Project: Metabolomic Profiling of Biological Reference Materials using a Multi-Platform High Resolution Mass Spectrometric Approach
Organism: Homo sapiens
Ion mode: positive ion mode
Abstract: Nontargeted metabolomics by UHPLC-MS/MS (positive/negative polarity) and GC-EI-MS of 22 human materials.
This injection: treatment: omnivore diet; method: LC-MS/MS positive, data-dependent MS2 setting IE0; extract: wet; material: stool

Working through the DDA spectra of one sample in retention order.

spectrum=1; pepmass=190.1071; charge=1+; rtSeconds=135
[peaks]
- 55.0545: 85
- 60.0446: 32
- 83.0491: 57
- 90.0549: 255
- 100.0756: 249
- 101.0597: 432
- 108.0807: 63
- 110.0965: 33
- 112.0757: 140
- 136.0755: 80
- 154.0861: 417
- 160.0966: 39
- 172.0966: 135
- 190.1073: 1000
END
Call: Ion formula C8H16NO4+; adduct and structure open. Confidence 1.00.
Fragment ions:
- 55.0545 C4H7+
- 60.0446 C2H6NO+
- 83.0491 C5H7O+
- 90.0549 C3H8NO2+
- 100.0756 C5H10NO+ (C3H6O3 lost)
- 101.0597 C5H9O2+ (C3H7NO2 lost)
- 108.0807 C7H10N+ (CH6O4 lost)
- 110.0965 C7H12N+ (CH4O4 lost)
- 112.0757 C6H10NO+ (C2H6O3 lost)
- 136.0755 C8H10NO+ (3 H2O lost)
- 154.0861 C8H12NO2+ (2 H2O lost)
- 160.0966 C7H14NO3+ (CH2O lost)
- 172.0966 C8H14NO3+ (H2O lost)
- 190.1073 C8H16NO4+ precursor

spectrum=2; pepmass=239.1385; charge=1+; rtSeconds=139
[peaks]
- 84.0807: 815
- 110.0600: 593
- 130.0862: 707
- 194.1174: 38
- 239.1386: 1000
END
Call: C12H19N2O3+; most likely C12H18N2O3 as [M+H]+. No structure assigned. Confidence 0.94.
Structure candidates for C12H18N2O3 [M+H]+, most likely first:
- 2-amino-6-(2-methyl-4-oxopyridin-1-yl)hexanoic acid, Cc1cc(=O)ccn1CCCCC(N)C(=O)O: 0.14
- NC(CCCCNc1ccc(O)cc1)C(=O)O (in silico): 0.03
- something else: 0.83
Fragment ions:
- 84.0807 C5H10N+
- 110.0600 C6H8NO+
- 130.0862 C6H12NO2+
- 194.1174 C11H16NO2+ (CH3NO lost)
- 239.1386 C12H19N2O3+ precursor

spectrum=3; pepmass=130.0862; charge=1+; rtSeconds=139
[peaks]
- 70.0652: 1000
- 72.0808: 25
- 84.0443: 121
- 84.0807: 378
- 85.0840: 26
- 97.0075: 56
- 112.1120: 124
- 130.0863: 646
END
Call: C6H12NO2+; most likely C6H11NO2 as [M+H]+. No structure assigned. Class: Carboxylic acids and derivatives. Confidence 0.96.
Structure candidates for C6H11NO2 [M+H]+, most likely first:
- Pipecolic acid, O=C(O)C1CCCCN1: 0.17
- N-Methyl-L-proline, CN1CCCC1C(=O)O: 0.04
- something else: 0.79
Fragment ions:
- 70.0652 C4H8N+ (C2H4O2 lost)
- 84.0443 C4H6NO+ (C2H6O lost)
- 84.0807 C5H10N+ (CH2O2 lost)
- 130.0863 C6H12NO2+ precursor

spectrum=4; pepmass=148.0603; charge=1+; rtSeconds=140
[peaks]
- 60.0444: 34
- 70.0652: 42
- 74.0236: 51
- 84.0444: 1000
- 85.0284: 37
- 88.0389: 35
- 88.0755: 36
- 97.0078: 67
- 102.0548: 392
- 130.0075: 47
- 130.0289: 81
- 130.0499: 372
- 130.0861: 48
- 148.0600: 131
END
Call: Ion formula C5H10NO4+; adduct and structure open. May be an in-source fragment. Confidence 1.00.
Fragment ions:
- 70.0652 C4H8N+ (CH2O4 lost)
- 74.0236 C2H4NO2+ (C3H6O2 lost)
- 84.0444 C4H6NO+ (CH2O2 + H2O lost)
- 102.0548 C4H8NO2+ (CH2O2 lost)
- 130.0499 C5H8NO3+ (H2O lost)
- 148.0600 C5H10NO4+ precursor

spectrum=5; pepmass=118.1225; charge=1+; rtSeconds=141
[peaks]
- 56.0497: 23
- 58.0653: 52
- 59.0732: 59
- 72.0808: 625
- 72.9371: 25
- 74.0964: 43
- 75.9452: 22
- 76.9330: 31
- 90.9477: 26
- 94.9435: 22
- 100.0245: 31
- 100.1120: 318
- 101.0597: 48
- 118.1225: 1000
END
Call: Ion formula C6H16NO+; adduct and structure open. Class: Organonitrogen compounds. Confidence 1.00.
Structure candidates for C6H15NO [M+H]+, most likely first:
- N,N-Diethylethanolamine, CCN(CC)CCO: 0.33
- something else: 0.67
Fragment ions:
- 58.0653 C3H8N+ (C3H8O lost)
- 72.0808 C4H10N+ (C2H6O lost)
- 74.0964 C4H12N+ (C2H4O lost)
- 100.1120 C6H14N+ (H2O lost)
- 118.1225 C6H16NO+ precursor

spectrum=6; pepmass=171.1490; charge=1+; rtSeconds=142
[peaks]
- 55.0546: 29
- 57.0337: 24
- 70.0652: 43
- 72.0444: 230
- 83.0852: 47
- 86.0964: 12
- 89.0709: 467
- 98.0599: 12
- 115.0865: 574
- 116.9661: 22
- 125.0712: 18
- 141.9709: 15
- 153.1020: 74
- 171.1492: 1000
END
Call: C9H19N2O+; most likely C9H18N2O as [M+H]+. No structure assigned. Confidence 0.95.
Structure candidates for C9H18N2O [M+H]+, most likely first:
- 3-Cyclohexyl-1,1-dimethylurea, CN(C)C(=O)NC1CCCCC1: 0.20
- something else: 0.80
Fragment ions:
- 55.0546 C4H7+
- 57.0337 C3H5O+
- 70.0652 C4H8N+
- 72.0444 C3H6NO+ (C6H13N lost)
- 83.0852 C6H11+ (C3H8N2O lost)
- 89.0709 C3H9N2O+ (C6H10 lost)
- 115.0865 C5H11N2O+ (C4H8 lost)
- 171.1492 C9H19N2O+ precursor

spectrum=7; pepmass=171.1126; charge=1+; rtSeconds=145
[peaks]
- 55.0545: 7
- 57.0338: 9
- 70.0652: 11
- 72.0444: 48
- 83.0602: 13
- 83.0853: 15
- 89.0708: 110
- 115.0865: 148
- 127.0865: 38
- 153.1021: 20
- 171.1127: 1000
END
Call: Ion formula C8H15N2O2+; adduct and structure open. Confidence 1.00.
Fragment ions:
- 55.0545 C4H7+
- 57.0338 C3H5O+
- 70.0652 C4H8N+
- 72.0444 C3H6NO+ (C5H9NO lost)
- 83.0602 C4H7N2+ (C4H8O2 lost)
- 83.0853 C6H11+ (C2H4N2O2 lost)
- 89.0708 C3H9N2O+ (C5H6O lost)
- 115.0865 C5H11N2O+ (C3H4O lost)
- 127.0865 C6H11N2O+ (C2H4O lost)
- 153.1021 C8H13N2O+ (H2O lost)
- 171.1127 C8H15N2O2+ precursor

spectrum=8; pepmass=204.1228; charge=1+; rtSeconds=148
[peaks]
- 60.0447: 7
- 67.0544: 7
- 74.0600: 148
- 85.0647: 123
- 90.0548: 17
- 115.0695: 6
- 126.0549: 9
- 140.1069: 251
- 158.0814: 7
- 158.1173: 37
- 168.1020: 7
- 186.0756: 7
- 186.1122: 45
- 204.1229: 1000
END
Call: Ion formula C9H18NO4+; adduct and structure open. Confidence 1.00.
Fragment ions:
- 74.0600 C3H8NO+
- 85.0647 C5H9O+
- 90.0548 C3H8NO2+
- 140.1069 C8H14NO+ (CH2O2 + H2O lost)
- 158.1173 C8H16NO2+ (CH2O2 lost)
- 186.1122 C9H16NO3+ (H2O lost)
- 204.1229 C9H18NO4+ precursor

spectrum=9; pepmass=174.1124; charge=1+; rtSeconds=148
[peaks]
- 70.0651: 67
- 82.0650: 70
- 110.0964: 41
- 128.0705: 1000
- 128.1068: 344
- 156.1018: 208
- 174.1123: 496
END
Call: C8H16NO3+; most likely C8H15NO3 as [M+H]+. No structure assigned. Confidence 0.97.
Structure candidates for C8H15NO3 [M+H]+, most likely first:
- 1-(3-hydroxypropyl)pyrrolidine-2-carboxylic acid, O=C(O)C1CCCN1CCCO: 0.35
- 1-(1-hydroxypropan-2-yl)pyrrolidine-2-carboxylic acid, CC(CO)N1CCCC1C(=O)O: 0.04
- something else: 0.61
Fragment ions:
- 70.0651 C4H8N+
- 82.0650 C5H8N+ (C3H8O3 lost)
- 110.0964 C7H12N+ (CH2O2 + H2O lost)
- 128.0705 C6H10NO2+ (C2H6O lost)
- 128.1068 C7H14NO+ (CH2O2 lost)
- 156.1018 C8H14NO2+ (H2O lost)
- 174.1123 C8H16NO3+ precursor

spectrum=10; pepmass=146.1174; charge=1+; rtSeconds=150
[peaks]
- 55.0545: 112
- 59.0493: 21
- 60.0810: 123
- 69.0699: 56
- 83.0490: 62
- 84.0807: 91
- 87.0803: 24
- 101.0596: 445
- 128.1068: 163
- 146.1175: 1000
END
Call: Ion formula C7H16NO2+; adduct and structure open. Confidence 1.00.
Fragment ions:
- 55.0545 C4H7+ (C3H9NO2 lost)
- 59.0493 C3H7O+ (C4H9NO lost)
- 60.0810 C3H10N+ (C4H6O2 lost)
- 69.0699 C5H9+ (C2H7NO2 lost)
- 83.0490 C5H7O+ (C2H9NO lost)
- 84.0807 C5H10N+ (C2H6O2 lost)
- 87.0803 C5H11O+ (C2H5NO lost)
- 101.0596 C5H9O2+ (C2H7N lost)
- 128.1068 C7H14NO+ (H2O lost)
- 146.1175 C7H16NO2+ precursor

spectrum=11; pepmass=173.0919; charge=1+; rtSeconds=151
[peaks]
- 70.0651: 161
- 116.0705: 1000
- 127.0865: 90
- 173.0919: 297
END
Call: Glycyl-L-proline, NCC(=O)N1CCCC1C(=O)O or a close isomer (C7H12N2O3, [M+H]+). Confidence 0.90.
Structure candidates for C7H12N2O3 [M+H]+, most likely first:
- Glycyl-L-proline, NCC(=O)N1CCCC1C(=O)O: 0.90
- something else: 0.10
Fragment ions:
- 70.0651 C4H8N+
- 116.0705 C5H10NO2+ (C2H3NO lost)
- 127.0865 C6H11N2O+ (CH2O2 lost)
- 173.0919 C7H13N2O3+ precursor

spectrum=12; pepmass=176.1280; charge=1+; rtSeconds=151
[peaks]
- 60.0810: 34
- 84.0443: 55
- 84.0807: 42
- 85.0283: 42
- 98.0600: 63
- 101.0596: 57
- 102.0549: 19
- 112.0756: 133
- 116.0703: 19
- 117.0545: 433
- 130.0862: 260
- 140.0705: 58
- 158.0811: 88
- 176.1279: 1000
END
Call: Ion formula C8H18NO3+; adduct and structure open. Confidence 1.00.
Structure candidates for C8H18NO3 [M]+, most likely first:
- (3-acetyloxy-2-hydroxypropyl)-trimethylazanium, CC(=O)OCC(O)C[N+](C)(C)C: 0.10
- [(2R)-2-hydroxy-4-methoxy-4-oxobutyl]-trimethylazanium, COC(=O)CC(O)C[N+](C)(C)C: 0.05
- (2-acetyloxy-2-methoxyethyl)-trimethylazanium, COC(C[N+](C)(C)C)OC(C)=O: 0.04
- CC(=O)OC(CO)C[N+](C)(C)C (in silico): 0.04
- something else: 0.77
Fragment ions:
- 60.0810 C3H10N+
- 84.0443 C4H6NO+ (C4H12O2 lost)
- 84.0807 C5H10N+ (C3H8O3 lost)
- 85.0283 C4H5O2+ (C4H13NO lost)
- 98.0600 C5H8NO+ (C3H10O2 lost)
- 101.0596 C5H9O2+ (C3H9NO lost)
- 102.0549 C4H8NO2+ (C4H10O lost)
- 112.0756 C6H10NO+ (C2H8O2 lost)
- 116.0703 C5H10NO2+ (C3H8O lost)
- 117.0545 C5H9O3+ (C3H9N lost)
- 130.0862 C6H12NO2+ (C2H6O lost)
- 176.1279 C8H18NO3+ precursor

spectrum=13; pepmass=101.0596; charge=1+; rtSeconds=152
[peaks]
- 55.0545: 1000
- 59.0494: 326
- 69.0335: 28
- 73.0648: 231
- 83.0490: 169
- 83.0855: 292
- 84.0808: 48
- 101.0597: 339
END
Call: Ion formula C5H9O2+; adduct and structure open. May be an in-source fragment. Confidence 1.00. Possibly an in-source product of 10.
Fragment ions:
- 55.0545 C4H7+ (CH2O2 lost)
- 59.0494 C3H7O+ (C2H2O lost)
- 73.0648 C4H9O+ (CO lost)
- 83.0490 C5H7O+ (H2O lost)
- 101.0597 C5H9O2+ precursor

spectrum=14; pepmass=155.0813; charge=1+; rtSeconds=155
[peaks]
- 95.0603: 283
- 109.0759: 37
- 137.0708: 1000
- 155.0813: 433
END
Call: C7H11N2O2+; most likely C7H10N2O2 as [M+H]+. No structure assigned. Confidence 0.98.
Fragment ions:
- 95.0603 C5H7N2+ (C2H4O2 lost)
- 137.0708 C7H9N2O+ (H2O lost)
- 155.0813 C7H11N2O2+ precursor

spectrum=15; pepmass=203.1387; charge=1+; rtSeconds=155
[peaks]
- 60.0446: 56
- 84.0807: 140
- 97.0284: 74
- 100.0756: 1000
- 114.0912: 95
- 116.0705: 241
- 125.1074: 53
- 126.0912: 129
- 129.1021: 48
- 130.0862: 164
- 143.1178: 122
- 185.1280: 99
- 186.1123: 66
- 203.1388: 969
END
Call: Ion formula C9H19N2O3+; adduct and structure open. Confidence 0.99.
Fragment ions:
- 60.0446 C2H6NO+
- 84.0807 C5H10N+
- 97.0284 C5H5O2+
- 100.0756 C5H10NO+
- 114.0912 C6H12NO+ (C3H7NO2 lost)
- 116.0705 C5H10NO2+ (C4H9NO lost)
- 125.1074 C7H13N2+ (C2H6O3 lost)
- 126.0912 C7H12NO+ (C2H7NO2 lost)
- 129.1021 C6H13N2O+ (C3H6O2 lost)
- 130.0862 C6H12NO2+ (C3H7NO lost)
- 143.1178 C7H15N2O+ (C2H4O2 lost)
- 185.1280 C9H17N2O2+ (H2O lost)
- 186.1123 C9H16NO3+ (NH3 lost)
- 203.1388 C9H19N2O3+ precursor

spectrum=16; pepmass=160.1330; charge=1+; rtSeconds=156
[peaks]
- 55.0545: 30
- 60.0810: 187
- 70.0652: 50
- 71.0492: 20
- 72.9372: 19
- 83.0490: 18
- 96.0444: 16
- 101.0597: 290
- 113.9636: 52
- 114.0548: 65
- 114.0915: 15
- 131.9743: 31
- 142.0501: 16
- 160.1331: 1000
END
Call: Ion formula C8H18NO2+; adduct and structure open. Confidence 1.00.
Fragment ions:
- 55.0545 C4H7+
- 60.0810 C3H10N+
- 70.0652 C4H8N+ (C4H10O2 lost)
- 71.0492 C4H7O+ (C4H11NO lost)
- 83.0490 C5H7O+ (C3H11NO lost)
- 101.0597 C5H9O2+ (C3H9N lost)
- 114.0915 C6H12NO+ (C2H6O lost)
- 160.1331 C8H18NO2+ precursor

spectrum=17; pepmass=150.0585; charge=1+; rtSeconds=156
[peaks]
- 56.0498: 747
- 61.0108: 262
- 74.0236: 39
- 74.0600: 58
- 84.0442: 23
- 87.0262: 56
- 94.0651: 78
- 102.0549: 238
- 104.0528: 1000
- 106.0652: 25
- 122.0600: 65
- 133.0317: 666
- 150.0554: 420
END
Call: Neutral formula C5H11NO2S ([M+H]+); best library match Methionine, SMILES CSCCC(N)C(=O)O. Isomers are not excluded.
Fragment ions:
- 56.0498 C3H6N+ (C2H6O2S lost)
- 61.0108 C2H5S+ (C3H7NO2 lost)
- 74.0236 C2H4NO2+ (C3H8S lost)
- 74.0600 C3H8NO+ (C2H4OS lost)
- 84.0442 C4H6NO+ (CH6OS lost)
- 87.0262 C4H7S+ (CH5NO2 lost)
- 102.0549 C4H8NO2+ (CH4S lost)
- 104.0528 C4H10NS+ (CH2O2 lost)
- 133.0317 C5H9O2S+ (NH3 lost)

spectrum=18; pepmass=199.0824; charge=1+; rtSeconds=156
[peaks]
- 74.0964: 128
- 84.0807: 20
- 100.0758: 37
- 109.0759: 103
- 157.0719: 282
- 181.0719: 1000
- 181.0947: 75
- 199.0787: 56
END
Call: C7H11N4O3+; most likely C7H10N4O3 as [M+H]+. No structure assigned. Class: Organonitrogen compounds. Confidence 0.98.
Structure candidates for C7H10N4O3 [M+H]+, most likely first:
- 5-Acetylamino-6-amino-3-methyluracil, CC(=O)Nc1c(N)[nH]c(=O)n(C)c1=O: 0.30
- 6-amino-5[N-methylformylamino]-1-methyluracil, CC(=O)Nc1c(O)nc(=O)n(C)c1N: 0.05
- 2-hydroxy-1,7-dimethyl-3,9-dihydro-2H-purine-6,8-dione, CN1C(=O)c2c([nH]c(=O)n2C)NC1O: 0.04
- something else: 0.61
Fragment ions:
- 109.0759 C6H9N2+ (CH2N2O3 lost)
- 157.0719 C5H9N4O2+ (C2H2O lost)
- 181.0719 C7H9N4O2+ (H2O lost)

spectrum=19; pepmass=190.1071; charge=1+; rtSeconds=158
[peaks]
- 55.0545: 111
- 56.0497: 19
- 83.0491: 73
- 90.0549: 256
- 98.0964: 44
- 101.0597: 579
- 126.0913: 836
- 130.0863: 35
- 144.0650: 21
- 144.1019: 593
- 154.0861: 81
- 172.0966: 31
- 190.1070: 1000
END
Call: Ion formula C8H16NO4+; adduct and structure open. Confidence 1.00.
Fragment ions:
- 55.0545 C4H7+
- 83.0491 C5H7O+
- 90.0549 C3H8NO2+
- 98.0964 C6H12N+ (C2H4O4 lost)
- 101.0597 C5H9O2+ (C3H7NO2 lost)
- 126.0913 C7H12NO+ (CH2O2 + H2O lost)
- 130.0863 C6H12NO2+ (C2H4O2 lost)
- 144.1019 C7H14NO2+ (CH2O2 lost)
- 154.0861 C8H12NO2+ (2 H2O lost)
- 190.1070 C8H16NO4+ precursor

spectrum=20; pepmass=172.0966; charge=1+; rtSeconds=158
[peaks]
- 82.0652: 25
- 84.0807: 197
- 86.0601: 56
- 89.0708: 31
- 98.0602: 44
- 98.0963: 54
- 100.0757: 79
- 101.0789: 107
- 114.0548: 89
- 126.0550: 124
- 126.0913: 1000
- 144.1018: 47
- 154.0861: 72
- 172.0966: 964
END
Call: Ion formula C8H14NO3+; adduct and structure open. Confidence 1.00.
Fragment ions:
- 84.0807 C5H10N+ (C3H4O3 lost)
- 86.0601 C4H8NO+ (C4H6O2 lost)
- 98.0602 C5H8NO+ (C3H6O2 lost)
- 98.0963 C6H12N+ (C2H2O3 lost)
- 100.0757 C5H10NO+ (C3H4O2 lost)
- 114.0548 C5H8NO2+ (C3H6O lost)
- 126.0550 C6H8NO2+ (C2H6O lost)
- 126.0913 C7H12NO+ (CH2O2 lost)
- 144.1018 C7H14NO2+ (CO lost)
- 154.0861 C8H12NO2+ (H2O lost)
- 172.0966 C8H14NO3+ precursor

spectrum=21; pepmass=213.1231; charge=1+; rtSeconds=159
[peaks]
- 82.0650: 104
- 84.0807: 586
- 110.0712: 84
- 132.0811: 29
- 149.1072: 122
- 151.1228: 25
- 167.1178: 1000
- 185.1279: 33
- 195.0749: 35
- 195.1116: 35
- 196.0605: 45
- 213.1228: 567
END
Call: C10H17N2O3+; most likely C10H16N2O3 as [M+H]+. No structure assigned. Confidence 0.88.
Fragment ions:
- 82.0650 C5H8N+
- 84.0807 C5H10N+
- 149.1072 C9H13N2+ (CH2O2 + H2O lost)
- 167.1178 C9H15N2O+ (CH2O2 lost)
- 213.1228 C10H17N2O3+ precursor

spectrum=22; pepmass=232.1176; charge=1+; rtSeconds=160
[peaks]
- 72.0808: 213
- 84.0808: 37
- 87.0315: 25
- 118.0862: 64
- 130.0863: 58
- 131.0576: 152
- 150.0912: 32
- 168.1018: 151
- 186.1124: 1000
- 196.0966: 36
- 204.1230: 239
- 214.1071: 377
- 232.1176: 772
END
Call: Ion formula C10H18NO5+; adduct and structure open. Confidence 1.00.
Fragment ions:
- 72.0808 C4H10N+
- 118.0862 C5H12NO2+
- 130.0863 C6H12NO2+
- 168.1018 C9H14NO2+ (CH2O2 + H2O lost)
- 186.1124 C9H16NO3+ (CH2O2 lost)
- 204.1230 C9H18NO4+ (CO lost)
- 214.1071 C10H16NO4+ (H2O lost)
- 232.1176 C10H18NO5+ precursor

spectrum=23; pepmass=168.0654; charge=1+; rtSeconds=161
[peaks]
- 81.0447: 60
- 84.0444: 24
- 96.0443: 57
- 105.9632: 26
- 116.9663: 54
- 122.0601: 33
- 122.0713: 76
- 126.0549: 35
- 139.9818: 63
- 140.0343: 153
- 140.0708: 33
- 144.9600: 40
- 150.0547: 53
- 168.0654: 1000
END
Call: C8H10NO3+; most likely C8H9NO3 as [M+H]+. No structure assigned. Confidence 0.97.
Fragment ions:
- 84.0444 C4H6NO+ (C4H4O2 lost)
- 96.0443 C5H6NO+ (C3H4O2 lost)
- 122.0601 C7H8NO+ (CH2O2 lost)
- 126.0549 C6H8NO2+ (C2H2O lost)
- 140.0343 C6H6NO3+ (C2H4 lost)
- 140.0708 C7H10NO2+ (CO lost)
- 150.0547 C8H8NO2+ (H2O lost)
- 168.0654 C8H10NO3+ precursor

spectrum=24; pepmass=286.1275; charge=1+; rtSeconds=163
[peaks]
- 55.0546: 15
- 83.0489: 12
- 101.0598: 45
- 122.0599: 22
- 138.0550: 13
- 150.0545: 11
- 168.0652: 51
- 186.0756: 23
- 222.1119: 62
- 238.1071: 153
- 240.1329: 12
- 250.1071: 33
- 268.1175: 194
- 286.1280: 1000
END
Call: Best formula C13H19NO6 as [M+H]+; not identified further.
Fragment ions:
- 55.0546 C4H7+
- 83.0489 C5H7O+
- 101.0598 C5H9O2+
- 122.0599 C7H8NO+
- 138.0550 C7H8NO2+
- 150.0545 C8H8NO2+
- 168.0652 C8H10NO3+
- 186.0756 C8H12NO4+
- 222.1119 C12H16NO3+ (CH2O2 + H2O lost)
- 238.1071 C12H16NO4+ (CH4O2 lost)
- 250.1071 C13H16NO4+ (2 H2O lost)
- 268.1175 C13H18NO5+ (H2O lost)
- 286.1280 C13H20NO6+ precursor

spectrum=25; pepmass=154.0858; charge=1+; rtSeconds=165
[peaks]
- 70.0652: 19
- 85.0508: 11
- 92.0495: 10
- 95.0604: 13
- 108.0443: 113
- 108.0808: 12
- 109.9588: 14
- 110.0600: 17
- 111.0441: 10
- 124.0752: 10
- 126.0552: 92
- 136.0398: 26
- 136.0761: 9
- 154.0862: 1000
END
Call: Ion formula C8H12NO2+; adduct and structure open. Confidence 0.99.
Fragment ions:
- 70.0652 C4H8N+ (C4H4O2 lost)
- 92.0495 C6H6N+ (C2H6O2 lost)
- 108.0443 C6H6NO+ (C2H6O lost)
- 108.0808 C7H10N+ (CH2O2 lost)
- 110.0600 C6H8NO+ (C2H4O lost)
- 111.0441 C6H7O2+ (C2H5N lost)
- 124.0752 C7H10NO+ (CH2O lost)
- 126.0552 C6H8NO2+ (C2H4 lost)
- 136.0761 C8H10NO+ (H2O lost)
- 154.0862 C8H12NO2+ precursor

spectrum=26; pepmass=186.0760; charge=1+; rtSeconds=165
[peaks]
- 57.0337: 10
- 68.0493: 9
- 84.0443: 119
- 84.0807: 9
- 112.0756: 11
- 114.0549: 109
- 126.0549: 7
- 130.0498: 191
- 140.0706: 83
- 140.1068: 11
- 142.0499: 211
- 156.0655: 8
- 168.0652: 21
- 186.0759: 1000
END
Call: Ion formula C8H12NO4+; adduct and structure open. Confidence 1.00.
Fragment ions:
- 57.0337 C3H5O+
- 68.0493 C4H6N+
- 84.0443 C4H6NO+
- 84.0807 C5H10N+
- 112.0756 C6H10NO+ (C2H2O3 lost)
- 114.0549 C5H8NO2+ (C3H4O2 lost)
- 130.0498 C5H8NO3+ (C3H4O lost)
- 140.0706 C7H10NO2+ (CH2O2 lost)
- 142.0499 C6H8NO3+ (C2H4O lost)
- 168.0652 C8H10NO3+ (H2O lost)
- 186.0759 C8H12NO4+ precursor

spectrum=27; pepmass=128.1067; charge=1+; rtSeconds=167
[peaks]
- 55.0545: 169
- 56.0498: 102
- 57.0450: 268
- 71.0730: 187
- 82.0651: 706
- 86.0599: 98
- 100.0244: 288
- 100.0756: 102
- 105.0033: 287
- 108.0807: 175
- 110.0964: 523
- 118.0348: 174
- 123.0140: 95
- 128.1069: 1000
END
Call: Ion formula C7H14NO+; adduct and structure open. Confidence 0.99.
Structure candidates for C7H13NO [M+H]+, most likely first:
- 3-imino-5-methylhexan-2-one, CC(=O)C(=N)CC(C)C: 0.11
- 1-(pyrrolidin-1-yl)propan-2-one, CC(=O)CN1CCCC1: 0.03
- something else: 0.86
Fragment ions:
- 55.0545 C4H7+ (C3H7NO lost)
- 56.0498 C3H6N+ (C4H8O lost)
- 82.0651 C5H8N+ (C2H6O lost)
- 86.0599 C4H8NO+ (C3H6 lost)
- 100.0756 C5H10NO+ (C2H4 lost)
- 110.0964 C7H12N+ (H2O lost)
- 128.1069 C7H14NO+ precursor

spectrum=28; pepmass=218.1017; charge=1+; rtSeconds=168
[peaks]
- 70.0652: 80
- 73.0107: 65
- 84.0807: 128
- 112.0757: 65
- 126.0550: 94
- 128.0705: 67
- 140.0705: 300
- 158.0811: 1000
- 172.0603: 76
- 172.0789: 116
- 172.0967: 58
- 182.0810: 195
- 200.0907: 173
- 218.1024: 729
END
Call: C9H16NO5+; most likely C9H15NO5 as [M+H]+. No structure assigned. Confidence 0.96.
Fragment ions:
- 70.0652 C4H8N+
- 84.0807 C5H10N+
- 112.0757 C6H10NO+
- 126.0550 C6H8NO2+ (C3H8O3 lost)
- 128.0705 C6H10NO2+ (C3H6O3 lost)
- 140.0705 C7H10NO2+ (C2H6O3 lost)
- 158.0811 C7H12NO3+ (C2H4O2 lost)
- 172.0603 C7H10NO4+ (C2H6O lost)
- 172.0967 C8H14NO3+ (CH2O2 lost)
- 182.0810 C9H12NO3+ (2 H2O lost)
- 200.0907 C9H14NO4+ (H2O lost)
- 218.1024 C9H16NO5+ precursor

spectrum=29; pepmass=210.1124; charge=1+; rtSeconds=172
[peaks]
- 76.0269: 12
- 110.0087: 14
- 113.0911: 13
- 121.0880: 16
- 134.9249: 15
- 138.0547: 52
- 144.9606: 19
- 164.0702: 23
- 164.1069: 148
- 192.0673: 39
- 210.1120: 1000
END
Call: Ion formula C11H16NO3+; adduct and structure open. Confidence 0.97.
Fragment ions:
- 121.0880 C8H11N+•
- 138.0547 C7H8NO2+ (C4H8O lost)
- 164.0702 C9H10NO2+ (C2H6O lost)
- 164.1069 C10H14NO+ (CH2O2 lost)
- 210.1120 C11H16NO3+ precursor

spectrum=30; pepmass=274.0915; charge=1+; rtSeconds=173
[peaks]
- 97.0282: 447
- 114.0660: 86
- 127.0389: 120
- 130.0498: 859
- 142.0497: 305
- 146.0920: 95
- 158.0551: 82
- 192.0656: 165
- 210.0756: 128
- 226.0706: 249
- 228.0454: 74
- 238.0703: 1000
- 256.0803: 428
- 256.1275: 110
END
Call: Ion formula C11H16NO7+; adduct and structure open. Class: Carboxylic acids and derivatives. Confidence 0.99.
Structure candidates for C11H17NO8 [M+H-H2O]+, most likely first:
- N-Fructosyl pyroglutamate, O=C(O)C1CCC(=O)N1CC1(O)OC(CO)C(O)C1O: 0.12
- O=C(O)C1CCC(=O)N1CC1(O)OCC(O)C(O)C1O: 0.07
- O=C(CN1C(=O)CCC1C(=O)O)C(O)C(O)C(O)CO: 0.04
- something else: 0.77
Fragment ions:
- 97.0282 C5H5O2+
- 127.0389 C6H7O3+
- 130.0498 C5H8NO3+
- 142.0497 C6H8NO3+
- 192.0656 C10H10NO3+ (CH6O4 lost)
- 210.0756 C10H12NO4+ (CH2O2 + H2O lost)
- 226.0706 C10H12NO5+ (CH4O2 lost)
- 238.0703 C11H12NO5+ (2 H2O lost)

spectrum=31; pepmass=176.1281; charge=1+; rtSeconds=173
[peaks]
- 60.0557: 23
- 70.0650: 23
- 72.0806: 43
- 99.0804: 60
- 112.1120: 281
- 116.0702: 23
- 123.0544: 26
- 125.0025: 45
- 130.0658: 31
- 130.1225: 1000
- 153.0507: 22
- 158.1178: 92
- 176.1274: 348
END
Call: C8H18NO3+; most likely C8H17NO3 as [M+H]+. No structure assigned. Confidence 0.99.
Structure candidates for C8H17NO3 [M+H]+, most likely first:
- 2-(1-hydroxypropan-2-ylamino)-3-methylbutanoic acid, CC(CO)NC(C(=O)O)C(C)C: 0.29
- something else: 0.71
Fragment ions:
- 72.0806 C4H10N+
- 99.0804 C6H11O+ (C2H7NO2 lost)
- 112.1120 C7H14N+ (CH2O2 + H2O lost)
- 130.1225 C7H16NO+ (CH2O2 lost)
- 158.1178 C8H16NO2+ (H2O lost)
- 176.1274 C8H18NO3+ precursor

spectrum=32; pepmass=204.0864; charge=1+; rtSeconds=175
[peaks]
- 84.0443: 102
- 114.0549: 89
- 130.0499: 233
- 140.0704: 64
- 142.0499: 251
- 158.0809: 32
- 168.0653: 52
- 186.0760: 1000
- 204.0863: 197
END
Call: Ion formula C8H14NO5+; adduct and structure open. Confidence 1.00.
Fragment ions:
- 84.0443 C4H6NO+
- 114.0549 C5H8NO2+ (C3H6O3 lost)
- 130.0499 C5H8NO3+ (C3H6O2 lost)
- 140.0704 C7H10NO2+ (CH2O2 + H2O lost)
- 142.0499 C6H8NO3+ (C2H6O2 lost)
- 168.0653 C8H10NO3+ (2 H2O lost)
- 186.0760 C8H12NO4+ (H2O lost)
- 204.0863 C8H14NO5+ precursor

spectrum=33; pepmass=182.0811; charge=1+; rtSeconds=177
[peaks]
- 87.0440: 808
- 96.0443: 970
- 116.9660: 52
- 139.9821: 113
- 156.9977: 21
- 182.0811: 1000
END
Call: Ion formula C9H12NO3+; adduct and structure open. Confidence 0.98.
Structure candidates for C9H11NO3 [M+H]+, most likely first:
- 4-(4-oxo-1-pyridinyl)butanoic acid, O=C(O)CCCn1ccc(=O)cc1: 0.37
- O=C([O-])CCC[n+]1cccc(O)c1 (in silico): 0.03
- something else: 0.60
Fragment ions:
- 87.0440 C4H7O2+ (C5H5NO lost)
- 96.0443 C5H6NO+ (C4H6O2 lost)
- 182.0811 C9H12NO3+ precursor
